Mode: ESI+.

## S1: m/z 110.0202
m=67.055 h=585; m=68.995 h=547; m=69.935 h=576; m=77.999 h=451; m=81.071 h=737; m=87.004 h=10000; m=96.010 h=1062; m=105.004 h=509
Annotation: Unassigned. tR 3.5 min.

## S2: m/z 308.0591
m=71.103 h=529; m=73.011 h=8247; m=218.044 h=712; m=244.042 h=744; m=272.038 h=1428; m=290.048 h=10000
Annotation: Ion formula probably C14H14NO5S+. tR 3.7 min.
Peak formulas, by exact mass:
73.011 C3H5S+
218.044 C11H8NO4+
244.042 C13H10NO2S+
272.038 C14H10NO3S+
290.048 C14H12NO4S+

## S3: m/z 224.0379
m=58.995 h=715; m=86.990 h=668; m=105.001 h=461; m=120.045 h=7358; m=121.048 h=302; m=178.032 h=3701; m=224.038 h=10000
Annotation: [M+H]+ of Dihydroaeruginoic acid (C10H9NO3S); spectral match. O=C(O)C1CSC(c2ccccc2O)=N1. Class: Organic acids and derivatives > Carboxylic acids and derivatives. tR 3.8 min.
Peak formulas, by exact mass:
58.995 C2H3S+
86.990 C3H3OS+
105.001 C3H5O2S+
120.045 C7H6NO+
178.032 C9H8NOS+
224.038 C10H10NO3S+ precursor

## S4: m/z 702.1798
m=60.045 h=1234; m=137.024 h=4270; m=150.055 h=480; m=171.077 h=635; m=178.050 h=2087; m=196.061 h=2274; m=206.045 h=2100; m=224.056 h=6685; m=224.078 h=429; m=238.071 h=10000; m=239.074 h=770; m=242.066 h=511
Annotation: Composition C31H32N3O16+; not identified further. Class: Benzene and substituted derivatives. tR 4.0 min.
Peak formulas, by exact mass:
60.045 C2H6NO+
137.024 C7H5O3+
150.055 C8H8NO2+
171.077 C7H11N2O3+
178.050 C9H8NO3+
196.061 C9H10NO4+
206.045 C10H8NO4+
224.056 C10H10NO5+
224.078 C7H14NO7+
238.071 C11H12NO5+
242.066 C10H12NO6+

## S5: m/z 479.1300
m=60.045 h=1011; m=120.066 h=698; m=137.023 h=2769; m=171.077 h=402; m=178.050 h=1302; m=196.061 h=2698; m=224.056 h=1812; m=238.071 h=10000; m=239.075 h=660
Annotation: Composition C21H23N2O11+; not identified further. Class: Peptidomimetics. tR 4.0 min.
Peak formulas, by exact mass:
60.045 C2H6NO+
120.066 C4H10NO3+
137.023 C7H5O3+
171.077 C7H11N2O3+
178.050 C9H8NO3+
196.061 C9H10NO4+
224.056 C10H10NO5+
238.071 C11H12NO5+

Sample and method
Instrument: Q Exactive
Preparation in this study: Methanol extraction of cultures; C18 reversed-phase UHPLC, Thermo Q Exactive, positive polarity data-dependent LC-MS/MS.
Sample: treatment: iron added; run type: standard
Data set: Cheese culture extracts 20190516
Repository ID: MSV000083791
